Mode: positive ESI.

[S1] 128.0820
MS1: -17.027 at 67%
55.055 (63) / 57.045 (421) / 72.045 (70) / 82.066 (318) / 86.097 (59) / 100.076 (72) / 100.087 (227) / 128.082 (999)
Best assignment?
Ion formula C5H10N3O+; adduct and structure open. Retention time: 1.4 min. CE 57.
Possible structures for C5H9N3O [M+H]+ (probability): 2-imino-1,5-dimethylimidazolidin-4-one, CC1C(=O)NC(=N)N1C (8%); 2-imino-1,3-dimethylimidazolidin-4-one, CN1CC(=O)N(C)C1=N (6%); 5-methyl-2-methyliminoimidazolidin-4-one, CN=C1NC(=O)C(C)N1 (5%); other (81%)
Assigned peaks: m/z 55.055 C4H7+ (loss of CH3N3O); m/z 57.045 C2H5N2+ (loss of C3H5NO); m/z 72.045 C3H6NO+ (loss of C2H4N2); m/z 100.087 C4H10N3+ (loss of CO); m/z 128.082 precursor

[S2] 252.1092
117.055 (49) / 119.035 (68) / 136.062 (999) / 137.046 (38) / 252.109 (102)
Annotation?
[M+H]+ of Deoxyadenosine (C10H13N5O3); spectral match. Nc1ncnc2c1ncn2C1CC(O)C(CO)O1 Ambiguous: 5'-deoxyadenosine (CC1OC(n2cnc3c(N)ncnc32)C(O)C1O) fits too. (Nucleosides, nucleotides, and analogues / Purine nucleosides). Retention time: 1.3 min. CE 57.
Assigned peaks: m/z 119.035 C5H3N4+ (loss of C5H11NO3); m/z 136.062 C5H6N5+ (loss of C5H8O3); m/z 137.046 C5H5N4O+ (loss of C5H9NO2); m/z 252.109 precursor

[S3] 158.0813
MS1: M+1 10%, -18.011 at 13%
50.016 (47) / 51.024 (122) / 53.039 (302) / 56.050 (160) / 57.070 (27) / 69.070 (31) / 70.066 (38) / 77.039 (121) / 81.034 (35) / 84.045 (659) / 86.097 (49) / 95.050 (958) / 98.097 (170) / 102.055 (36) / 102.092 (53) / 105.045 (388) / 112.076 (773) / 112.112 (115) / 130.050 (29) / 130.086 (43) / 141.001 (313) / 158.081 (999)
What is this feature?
Ion formula C7H12NO3+; adduct and structure open. Retention time: 1.3 min. CE 57.
Assigned peaks: m/z 51.024 C4H3+ (loss of C3H9NO3); m/z 53.039 C4H5+ (loss of C3H7NO3); m/z 56.050 C3H6N+ (loss of C4H6O3); m/z 70.066 C4H8N+ (loss of C3H4O3); m/z 77.039 C6H5+ (loss of CH7NO3); m/z 84.045 C4H6NO+ (loss of C3H6O2); m/z 86.097 C5H12N+ (loss of C2O3); m/z 95.050 C6H7O+ (loss of CH5NO2); m/z 102.092 C5H12NO+ (loss of C2O2); m/z 112.076 C6H10NO+ (loss of CH2O2); m/z 130.086 C6H12NO2+ (loss of CO); m/z 158.081 precursor

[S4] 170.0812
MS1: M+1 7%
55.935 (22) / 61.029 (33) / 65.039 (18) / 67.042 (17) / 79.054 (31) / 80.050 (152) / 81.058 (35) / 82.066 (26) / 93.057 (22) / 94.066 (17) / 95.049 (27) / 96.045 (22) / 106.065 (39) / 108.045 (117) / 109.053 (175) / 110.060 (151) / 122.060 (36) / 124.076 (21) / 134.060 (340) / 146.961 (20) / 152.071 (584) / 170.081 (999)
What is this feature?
Level 3: related to the [M+H]+ ion of Ginkgotoxin, COCc1c(CO)cnc(C)c1O, with -CH2 (-14.0157 Da). That gives C8H11NO3 ([M+H]+). Probably one CH2 fewer (demethylated form or lower homolog); the site is not known. The link is tentative. Retention time: 1.4 min. CE 57.
Assigned peaks: m/z 65.039 C5H5+ (loss of C3H7NO3); m/z 79.054 C6H7+ (loss of C2H5NO3); m/z 80.050 C5H6N+ (loss of C3H6O3); m/z 82.066 C5H8N+ (loss of C3H4O3); m/z 94.066 C6H8N+ (loss of C2H4O3); m/z 95.049 C6H7O+ (loss of C2H5NO2); m/z 96.045 C5H6NO+ (loss of C3H6O2); m/z 106.065 C7H8N+ (loss of CH2O2 + H2O); m/z 109.053 C6H7NO+•; m/z 110.060 C6H8NO+ (loss of C2H4O2); m/z 124.076 C7H10NO+ (loss of CH2O2); m/z 134.060 C8H8NO+ (loss of 2 H2O); m/z 152.071 C8H10NO2+ (loss of H2O); m/z 170.081 precursor

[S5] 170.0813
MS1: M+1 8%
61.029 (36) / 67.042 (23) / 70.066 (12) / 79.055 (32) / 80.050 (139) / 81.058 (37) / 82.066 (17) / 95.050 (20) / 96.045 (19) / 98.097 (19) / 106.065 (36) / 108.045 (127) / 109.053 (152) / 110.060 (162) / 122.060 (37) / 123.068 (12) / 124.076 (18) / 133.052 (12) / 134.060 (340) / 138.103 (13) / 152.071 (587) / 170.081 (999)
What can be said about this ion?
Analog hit: Ginkgotoxin | COCc1c(CO)cnc(C)c1O | [M+H]+ | delta -14.0157 | -CH2. Formula C8H11NO3, [M+H]+. Probably one CH2 fewer (demethylated form or lower homolog); the site is not known. The link is tentative. Retention time: 1.3 min. CE 57.
Assigned peaks: m/z 79.055 C6H7+ (loss of C2H5NO3); m/z 80.050 C5H6N+ (loss of C3H6O3); m/z 82.066 C5H8N+ (loss of C3H4O3); m/z 95.050 C6H7O+ (loss of C2H5NO2); m/z 96.045 C5H6NO+ (loss of C3H6O2); m/z 106.065 C7H8N+ (loss of CH2O2 + H2O); m/z 109.053 C6H7NO+•; m/z 110.060 C6H8NO+ (loss of C2H4O2); m/z 124.076 C7H10NO+ (loss of CH2O2); m/z 134.060 C8H8NO+ (loss of 2 H2O); m/z 152.071 C8H10NO2+ (loss of H2O); m/z 170.081 precursor

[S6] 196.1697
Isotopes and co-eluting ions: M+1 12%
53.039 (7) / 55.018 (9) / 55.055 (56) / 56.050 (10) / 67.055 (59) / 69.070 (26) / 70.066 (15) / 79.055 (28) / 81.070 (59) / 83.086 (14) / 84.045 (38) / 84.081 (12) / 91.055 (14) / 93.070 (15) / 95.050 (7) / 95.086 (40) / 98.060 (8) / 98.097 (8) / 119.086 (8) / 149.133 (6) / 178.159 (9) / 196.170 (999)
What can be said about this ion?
Likely formula C12H21NO ([M+H]+, ion C12H22NO+). Retention time: 1.3 min. CE 57.
Possible structures for C12H21NO [M+H]+ (probability): 5-[(E)-oct-1-enyl]pyrrolidin-2-one, CCCCCCC=CC1CCC(=O)N1 (16%); other (84%)
Assigned peaks: m/z 53.039 C4H5+ (loss of C8H17NO); m/z 55.018 C3H3O+ (loss of C9H19N); m/z 55.055 C4H7+ (loss of C8H15NO); m/z 56.050 C3H6N+ (loss of C9H16O); m/z 67.055 C5H7+ (loss of C7H15NO); m/z 69.070 C5H9+ (loss of C7H13NO); m/z 70.066 C4H8N+ (loss of C8H14O); m/z 79.055 C6H7+ (loss of C6H15NO); m/z 81.070 C6H9+ (loss of C6H13NO); m/z 83.086 C6H11+ (loss of C6H11NO); m/z 84.045 C4H6NO+ (loss of C8H16); m/z 84.081 C5H10N+ (loss of C7H12O); m/z 91.055 C7H7+ (loss of C5H15NO); m/z 93.070 C7H9+ (loss of C5H13NO); m/z 95.050 C6H7O+ (loss of C6H15N); m/z 95.086 C7H11+ (loss of C5H11NO); m/z 98.060 C5H8NO+ (loss of C7H14); m/z 98.097 C6H12N+ (loss of C6H10O); m/z 119.086 C9H11+ (loss of C3H11NO); m/z 149.133 C11H17+ (loss of CH5NO); m/z 178.159 C12H20N+ (loss of H2O); m/z 196.170 precursor

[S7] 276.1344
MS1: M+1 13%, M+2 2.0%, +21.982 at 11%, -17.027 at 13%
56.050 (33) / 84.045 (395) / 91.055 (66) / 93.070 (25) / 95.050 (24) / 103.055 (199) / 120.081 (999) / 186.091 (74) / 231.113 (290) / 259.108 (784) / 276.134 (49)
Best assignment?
Ion formula C14H18N3O3+; adduct and structure open. Class: Carboxylic acids and derivatives. Retention time: 1.3 min. CE 57.
Possible structures for C14H17N3O3 [M+H]+ (probability): Cyclo(S-Phe-S-Gln), NC(=O)CCC1NC(=O)C(Cc2ccccc2)NC1=O (30%); other (70%)
Assigned peaks: m/z 84.045 C4H6NO+ (loss of C10H12N2O2); m/z 91.055 C7H7+ (loss of C7H11N3O3); m/z 103.055 C8H7+ (loss of C6H11N3O3); m/z 120.081 C8H10N+ (loss of C6H8N2O3); m/z 186.091 C12H12NO+ (loss of C2H6N2O2); m/z 231.113 C13H15N2O2+ (loss of CH3NO); m/z 259.108 C14H15N2O3+ (loss of NH3); m/z 276.134 precursor

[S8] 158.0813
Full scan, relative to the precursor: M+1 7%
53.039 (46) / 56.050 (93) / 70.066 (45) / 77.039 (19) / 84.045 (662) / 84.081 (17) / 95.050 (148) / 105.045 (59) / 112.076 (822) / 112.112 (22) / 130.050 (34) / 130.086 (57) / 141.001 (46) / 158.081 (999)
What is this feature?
Ion formula C7H12NO3+; adduct and structure open. Retention time: 1.4 min. CE 57.
Assigned peaks: m/z 53.039 C4H5+ (loss of C3H7NO3); m/z 56.050 C3H6N+ (loss of C4H6O3); m/z 70.066 C4H8N+ (loss of C3H4O3); m/z 84.045 C4H6NO+ (loss of C3H6O2); m/z 95.050 C6H7O+ (loss of CH5NO2); m/z 112.076 C6H10NO+ (loss of CH2O2); m/z 130.050 C5H8NO3+ (loss of C2H4); m/z 130.086 C6H12NO2+ (loss of CO); m/z 158.081 precursor

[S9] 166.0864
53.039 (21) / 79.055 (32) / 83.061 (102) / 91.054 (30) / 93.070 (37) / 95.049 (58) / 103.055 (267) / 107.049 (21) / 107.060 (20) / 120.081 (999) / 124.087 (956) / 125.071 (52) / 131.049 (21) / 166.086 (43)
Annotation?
[M+H]+ of C9H11NO2: Phenylalanine, NC(Cc1ccccc1)C(=O)O. Class: Carboxylic acids and derivatives. Retention time: 1.4 min. CE 57.
Possible structures for C9H11NO2 [M+H]+ (probability): Phenylalanine, NC(Cc1ccccc1)C(=O)O (92%); other (8%)
Assigned peaks: m/z 95.049 C6H7O+ (loss of C3H5NO); m/z 103.055 C8H7+ (loss of CH5NO2); m/z 120.081 C8H10N+ phenylalanine immonium; m/z 166.086 precursor

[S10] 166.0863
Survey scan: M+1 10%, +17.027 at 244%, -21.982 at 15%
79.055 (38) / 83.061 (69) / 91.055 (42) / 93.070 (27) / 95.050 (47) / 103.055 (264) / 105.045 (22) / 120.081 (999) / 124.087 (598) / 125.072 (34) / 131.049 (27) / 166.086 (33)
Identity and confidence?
[M+H]+ of C9H11NO2: Phenylalanine, NC(Cc1ccccc1)C(=O)O. Class: Carboxylic acids and derivatives. Retention time: 1.4 min. CE 57.
Possible structures for C9H11NO2 [M+H]+ (probability): Phenylalanine, NC(Cc1ccccc1)C(=O)O (94%); other (6%)
Assigned peaks: m/z 91.055 C7H7+ benzyl/tropylium; m/z 95.050 C6H7O+ (loss of C3H5NO); m/z 103.055 C8H7+ (loss of CH5NO2); m/z 120.081 C8H10N+ phenylalanine immonium; m/z 166.086 precursor

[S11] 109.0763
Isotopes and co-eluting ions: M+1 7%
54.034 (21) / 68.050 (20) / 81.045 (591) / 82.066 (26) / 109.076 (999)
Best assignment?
Ion formula C6H9N2+; adduct and structure open. Retention time: 1.4 min. CE 57.
Assigned peaks: m/z 81.045 C4H5N2+ (loss of C2H4); m/z 82.066 C5H8N+ (loss of HCN); m/z 109.076 precursor

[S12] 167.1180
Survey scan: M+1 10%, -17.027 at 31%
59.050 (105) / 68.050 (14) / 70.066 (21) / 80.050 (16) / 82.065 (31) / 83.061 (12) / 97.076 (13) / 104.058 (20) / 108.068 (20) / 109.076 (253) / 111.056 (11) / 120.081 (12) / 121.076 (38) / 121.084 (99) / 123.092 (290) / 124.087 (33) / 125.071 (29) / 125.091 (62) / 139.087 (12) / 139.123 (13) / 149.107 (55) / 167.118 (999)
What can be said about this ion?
Ion formula C9H15N2O+; adduct and structure open. Retention time: 1.4 min. CE 57.
Assigned peaks: m/z 59.050 C3H7O+ (loss of C6H8N2); m/z 68.050 C4H6N+ (loss of C5H9NO); m/z 70.066 C4H8N+ (loss of C5H7NO); m/z 80.050 C5H6N+ (loss of C4H9NO); m/z 82.065 C5H8N+ (loss of C4H7NO); m/z 83.061 C4H7N2+ (loss of C5H8O); m/z 97.076 C5H9N2+ (loss of C4H6O); m/z 109.076 C6H9N2+ (loss of C3H6O); m/z 120.081 C8H10N+ (loss of CH5NO); m/z 121.076 C7H9N2+ (loss of C2H6O); m/z 123.092 C7H11N2+ (loss of C2H4O); m/z 125.071 C6H9N2O+ (loss of C3H6); m/z 139.087 C7H11N2O+ (loss of C2H4); m/z 139.123 C8H15N2+ (loss of CO); m/z 149.107 C9H13N2+ (loss of H2O); m/z 167.118 precursor

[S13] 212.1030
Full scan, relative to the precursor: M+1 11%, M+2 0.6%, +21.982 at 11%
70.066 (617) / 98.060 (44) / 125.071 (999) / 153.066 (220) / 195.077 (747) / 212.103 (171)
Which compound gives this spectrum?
Ion formula C9H14N3O3+; adduct and structure open. Class: Carboxylic acids and derivatives. May be an in-source fragment. Retention time: 1.4 min. CE 57.
Assigned peaks: m/z 70.066 C4H8N+ (loss of C5H6N2O3); m/z 98.060 C5H8NO+ (loss of C4H6N2O2); m/z 125.071 C6H9N2O+ (loss of C3H5NO2); m/z 153.066 C7H9N2O2+ (loss of C2H5NO); m/z 195.077 C9H11N2O3+ (loss of NH3); m/z 212.103 precursor

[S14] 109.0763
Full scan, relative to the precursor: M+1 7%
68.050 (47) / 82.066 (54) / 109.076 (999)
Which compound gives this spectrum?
Ion formula C6H9N2+; adduct and structure open. Retention time: 1.3 min. CE 57.
Assigned peaks: m/z 68.050 C4H6N+ (loss of C2H3N); m/z 82.066 C5H8N+ (loss of HCN); m/z 109.076 precursor

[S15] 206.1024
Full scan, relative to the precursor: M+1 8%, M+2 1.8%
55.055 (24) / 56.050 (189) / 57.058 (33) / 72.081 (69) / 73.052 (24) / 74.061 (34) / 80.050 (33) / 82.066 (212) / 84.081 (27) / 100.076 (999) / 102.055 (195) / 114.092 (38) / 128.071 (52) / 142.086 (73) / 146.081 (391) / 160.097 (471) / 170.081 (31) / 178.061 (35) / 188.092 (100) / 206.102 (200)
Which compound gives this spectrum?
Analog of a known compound (CC(NC(C(=O)O)C(C)O)C(=O)O); mass difference +14.0157, +CH2. So [M+H]+ of C8H15NO5. The formula is firmer than the structure. Retention time: 1.3 min. CE 57.
Assigned peaks: m/z 56.050 C3H6N+ (loss of C5H10O5); m/z 74.061 C3H8NO+ (loss of C5H8O4); m/z 82.066 C5H8N+ (loss of C3H8O5); m/z 84.081 C5H10N+ (loss of C3H6O5); m/z 100.076 C5H10NO+ (loss of C3H6O4); m/z 102.055 C4H8NO2+ (loss of C4H8O3); m/z 114.092 C6H12NO+ (loss of C2H4O4); m/z 128.071 C6H10NO2+ (loss of C2H6O3); m/z 142.086 C7H12NO2+ (loss of CH2O2 + H2O); m/z 146.081 C6H12NO3+ (loss of C2H4O2); m/z 160.097 C7H14NO3+ (loss of CH2O2); m/z 170.081 C8H12NO3+ (loss of 2 H2O); m/z 188.092 C8H14NO4+ (loss of H2O); m/z 206.102 precursor

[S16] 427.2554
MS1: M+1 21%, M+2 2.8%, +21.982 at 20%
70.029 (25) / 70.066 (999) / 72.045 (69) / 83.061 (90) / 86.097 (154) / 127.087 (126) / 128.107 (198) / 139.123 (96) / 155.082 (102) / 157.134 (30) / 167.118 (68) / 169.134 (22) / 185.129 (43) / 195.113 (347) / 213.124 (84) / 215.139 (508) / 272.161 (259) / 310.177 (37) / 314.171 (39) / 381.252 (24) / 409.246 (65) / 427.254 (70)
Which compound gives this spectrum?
Likely formula C20H34N4O6 ([M+H]+, ion C20H35N4O6+). Class: Polypeptides. Retention time: 1.3 min. CE 57.
Possible structures for C20H34N4O6 [M+H]+ (probability): CC(=O)NC(CC(C)C)C(=O)NCC(=O)N1CCCC1C(=O)NC(C(=O)O)C(C)C (in silico) (12%); other (88%)
Assigned peaks: m/z 70.066 C4H8N+; m/z 72.045 C3H6NO+; m/z 83.061 C4H7N2+; m/z 86.097 C5H12N+; m/z 127.087 C6H11N2O+; m/z 128.107 C7H14NO+; m/z 139.123 C8H15N2+; m/z 155.082 C7H11N2O2+; m/z 167.118 C9H15N2O+; m/z 185.129 C9H17N2O2+; m/z 195.113 C10H15N2O2+; m/z 213.124 C10H17N2O3+; m/z 215.139 C10H19N2O3+; m/z 272.161 C12H22N3O4+ (loss of C8H13NO2); m/z 409.246 C20H33N4O5+ (loss of H2O); m/z 427.254 precursor

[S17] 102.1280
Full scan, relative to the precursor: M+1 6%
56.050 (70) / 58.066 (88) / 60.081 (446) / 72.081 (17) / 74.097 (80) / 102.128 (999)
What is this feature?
Ion formula C6H16N+; adduct and structure open. Class: Organonitrogen compounds. Retention time: 1.4 min. CE 57.
Assigned peaks: m/z 58.066 C3H8N+ (loss of C3H8); m/z 60.081 C3H10N+ (loss of C3H6); m/z 74.097 C4H12N+ (loss of C2H4); m/z 102.128 precursor

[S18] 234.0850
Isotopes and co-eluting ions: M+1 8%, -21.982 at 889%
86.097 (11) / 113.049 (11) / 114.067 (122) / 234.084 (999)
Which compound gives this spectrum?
Likely formula C9H13N3O3 ([M+Na]+, ion C9H13N3NaO3+). Class: Carboxylic acids and derivatives. Another ion of the same compound would help confirm this. Retention time: 1.4 min. CE 57.
Assigned peaks: m/z 86.097 C5H12N+ (loss of C4HN2NaO3); m/z 114.067 C4H8N3O+ (loss of C5H5NaO2); m/z 234.084 precursor

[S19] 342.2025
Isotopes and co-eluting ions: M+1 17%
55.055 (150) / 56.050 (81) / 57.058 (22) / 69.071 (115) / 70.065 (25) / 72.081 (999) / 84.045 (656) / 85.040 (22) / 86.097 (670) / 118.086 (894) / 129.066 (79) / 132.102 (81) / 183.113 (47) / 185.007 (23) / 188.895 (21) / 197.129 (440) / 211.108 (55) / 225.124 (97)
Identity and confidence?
Ion formula C16H28N3O5+; adduct and structure open. Class: Polypeptides. Retention time: 1.4 min. CE 57.
Possible structures (probability): Glu-Ile-Val, CCC(C)C(NC(=O)C(N)CCC(=O)O)C(=O)NC(C(=O)O)C(C)C as [M+H-H2O]+ (11%); CCC(C)C(NC(=O)C1CCC(=O)N1)C(=O)NC(C(=O)O)C(C)C as [M+H]+ (in silico) (9%); other (80%)
Assigned peaks: m/z 55.055 C4H7+; m/z 56.050 C3H6N+; m/z 69.071 C5H9+; m/z 72.081 C4H10N+; m/z 84.045 C4H6NO+; m/z 86.097 C5H12N+; m/z 118.086 C5H12NO2+; m/z 129.066 C5H9N2O2+; m/z 132.102 C6H14NO2+; m/z 183.113 C9H15N2O2+ (loss of C7H13NO3); m/z 197.129 C10H17N2O2+ (loss of C6H11NO3); m/z 211.108 C10H15N2O3+ (loss of C6H13NO2); m/z 225.124 C11H17N2O3+ (loss of C5H11NO2)

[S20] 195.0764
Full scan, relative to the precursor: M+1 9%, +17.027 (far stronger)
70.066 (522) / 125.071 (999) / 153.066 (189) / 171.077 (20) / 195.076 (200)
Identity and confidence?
Ion formula C9H11N2O3+; adduct and structure open. Retention time: 1.4 min. CE 57.
Assigned peaks: m/z 70.066 C4H8N+ (loss of C5H3NO3); m/z 125.071 C6H9N2O+ (loss of C3H2O2); m/z 153.066 C7H9N2O2+ (loss of C2H2O); m/z 195.076 precursor

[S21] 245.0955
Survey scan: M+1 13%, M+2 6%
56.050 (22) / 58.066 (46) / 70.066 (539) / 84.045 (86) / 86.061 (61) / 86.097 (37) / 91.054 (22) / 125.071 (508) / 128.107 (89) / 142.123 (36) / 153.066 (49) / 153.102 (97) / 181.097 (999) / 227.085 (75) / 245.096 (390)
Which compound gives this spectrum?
Likely formula C10H16N2O3S ([M+H]+, ion C10H17N2O3S+). Retention time: 1.4 min. CE 57.
Possible structures for C10H16N2O3S [M+H]+ (probability): Cyclo(L-Pro-OMet), C[S+]([O-])CCC1NC(=O)C2CCCN2C1=O (49%); other (51%)
Assigned peaks: m/z 58.066 C3H8N+ (loss of C7H9NO3S); m/z 70.066 C4H8N+ (loss of C6H9NO3S); m/z 84.045 C4H6NO+ (loss of C6H11NO2S); m/z 86.061 C4H8NO+ (loss of C6H9NO2S); m/z 125.071 C6H9N2O+ (loss of C4H8O2S); m/z 128.107 C7H14NO+ (loss of C3H3NO2S); m/z 153.066 C7H9N2O2+ (loss of C3H8OS); m/z 153.102 C8H13N2O+ (loss of C2H4O2S); m/z 181.097 C9H13N2O2+ (loss of CH4OS); m/z 227.085 C10H15N2O2S+ (loss of H2O); m/z 245.096 precursor

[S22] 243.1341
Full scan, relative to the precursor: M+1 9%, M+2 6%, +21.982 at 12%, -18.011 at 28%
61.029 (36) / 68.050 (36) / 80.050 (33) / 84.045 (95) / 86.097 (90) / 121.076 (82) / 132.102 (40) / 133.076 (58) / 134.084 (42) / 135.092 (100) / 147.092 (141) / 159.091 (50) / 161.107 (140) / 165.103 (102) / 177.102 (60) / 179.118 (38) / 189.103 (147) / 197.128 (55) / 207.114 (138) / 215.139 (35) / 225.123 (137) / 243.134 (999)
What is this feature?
Likely formula C11H18N2O4 ([M+H]+, ion C11H19N2O4+). Class: Diazines. Retention time: 1.4 min. CE 57.
Assigned peaks: m/z 61.029 C2H5O2+ (loss of C9H14N2O2); m/z 68.050 C4H6N+ (loss of C7H13NO4); m/z 80.050 C5H6N+ (loss of C6H13NO4); m/z 84.045 C4H6NO+ (loss of C7H13NO3); m/z 86.097 C5H12N+ (loss of C6H7NO4); m/z 121.076 C7H9N2+ (loss of C4H10O4); m/z 132.102 C6H14NO2+ (loss of C5H5NO2); m/z 133.076 C8H9N2+ (loss of C3H10O4); m/z 134.084 C8H10N2+•; m/z 135.092 C8H11N2+ (loss of C3H8O4); m/z 147.092 C9H11N2+ (loss of C2H8O4); m/z 159.091 C10H11N2+ (loss of CH8O4); m/z 161.107 C10H13N2+ (loss of CH6O4); m/z 165.103 C9H13N2O+ (loss of C2H6O3); m/z 177.102 C10H13N2O+ (loss of CH6O3); m/z 179.118 C10H15N2O+ (loss of CH2O2 + H2O); m/z 189.103 C11H13N2O+ (loss of 3 H2O); m/z 197.128 C10H17N2O2+ (loss of CH2O2); m/z 207.114 C11H15N2O2+ (loss of 2 H2O); m/z 215.139 C10H19N2O3+ (loss of CO); m/z 225.123 C11H17N2O3+ (loss of H2O); m/z 243.134 precursor

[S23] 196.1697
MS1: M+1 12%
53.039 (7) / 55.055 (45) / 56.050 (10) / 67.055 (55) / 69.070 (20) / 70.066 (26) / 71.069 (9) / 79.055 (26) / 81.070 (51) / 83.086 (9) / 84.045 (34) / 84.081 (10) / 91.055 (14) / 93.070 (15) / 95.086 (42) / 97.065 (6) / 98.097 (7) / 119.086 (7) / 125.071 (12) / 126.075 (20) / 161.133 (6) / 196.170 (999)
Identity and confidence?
Likely formula C12H21NO ([M+H]+, ion C12H22NO+). Retention time: 1.4 min. CE 57.
Possible structures for C12H21NO [M+H]+ (probability): 5-[(E)-oct-1-enyl]pyrrolidin-2-one, CCCCCCC=CC1CCC(=O)N1 (16%); other (84%)
Assigned peaks: m/z 53.039 C4H5+ (loss of C8H17NO); m/z 55.055 C4H7+ (loss of C8H15NO); m/z 56.050 C3H6N+ (loss of C9H16O); m/z 67.055 C5H7+ (loss of C7H15NO); m/z 69.070 C5H9+ (loss of C7H13NO); m/z 70.066 C4H8N+ (loss of C8H14O); m/z 79.055 C6H7+ (loss of C6H15NO); m/z 81.070 C6H9+ (loss of C6H13NO); m/z 83.086 C6H11+ (loss of C6H11NO); m/z 84.045 C4H6NO+ (loss of C8H16); m/z 84.081 C5H10N+ (loss of C7H12O); m/z 91.055 C7H7+ (loss of C5H15NO); m/z 93.070 C7H9+ (loss of C5H13NO); m/z 95.086 C7H11+ (loss of C5H11NO); m/z 97.065 C6H9O+ (loss of C6H13N); m/z 98.097 C6H12N+ (loss of C6H10O); m/z 119.086 C9H11+ (loss of C3H11NO); m/z 161.133 C12H17+ (loss of H2O + NH3); m/z 196.170 precursor

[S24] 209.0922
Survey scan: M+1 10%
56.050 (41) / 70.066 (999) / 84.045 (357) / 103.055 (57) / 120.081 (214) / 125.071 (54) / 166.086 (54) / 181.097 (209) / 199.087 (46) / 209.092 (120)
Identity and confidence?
Ion formula C10H13N2O3+; adduct and structure open. Class: Carboxylic acids and derivatives. Retention time: 1.4 min. CE 57.
Assigned peaks: m/z 56.050 C3H6N+ (loss of C7H7NO3); m/z 70.066 C4H8N+ (loss of C6H5NO3); m/z 84.045 C4H6NO+ (loss of C6H7NO2); m/z 103.055 C8H7+ (loss of C2H6N2O3); m/z 120.081 C8H10N+ (loss of C2H3NO3); m/z 125.071 C6H9N2O+ (loss of C4H4O2); m/z 166.086 C9H12NO2+ (loss of HNCO); m/z 181.097 C9H13N2O2+ (loss of CO); m/z 209.092 precursor

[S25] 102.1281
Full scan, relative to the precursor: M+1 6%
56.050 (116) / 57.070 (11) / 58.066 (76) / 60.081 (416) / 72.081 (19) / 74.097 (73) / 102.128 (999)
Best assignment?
Ion formula C6H16N+; adduct and structure open. Class: Organonitrogen compounds. Retention time: 1.4 min. CE 57.
Assigned peaks: m/z 58.066 C3H8N+ (loss of C3H8); m/z 60.081 C3H10N+ (loss of C3H6); m/z 72.081 C4H10N+ (loss of C2H6); m/z 74.097 C4H12N+ (loss of C2H4); m/z 102.128 precursor

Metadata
Acquired on: Thermo Q Exactive HF hybrid Orbitrap
Preparation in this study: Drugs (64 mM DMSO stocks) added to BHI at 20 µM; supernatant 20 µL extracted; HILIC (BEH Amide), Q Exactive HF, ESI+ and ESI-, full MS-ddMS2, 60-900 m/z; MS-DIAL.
Run details: dose: 20 µM; medium: Brain Heart Infusion; run type: medium control; treatment: vehicle (DMSO); material: bacterial growth medium
Data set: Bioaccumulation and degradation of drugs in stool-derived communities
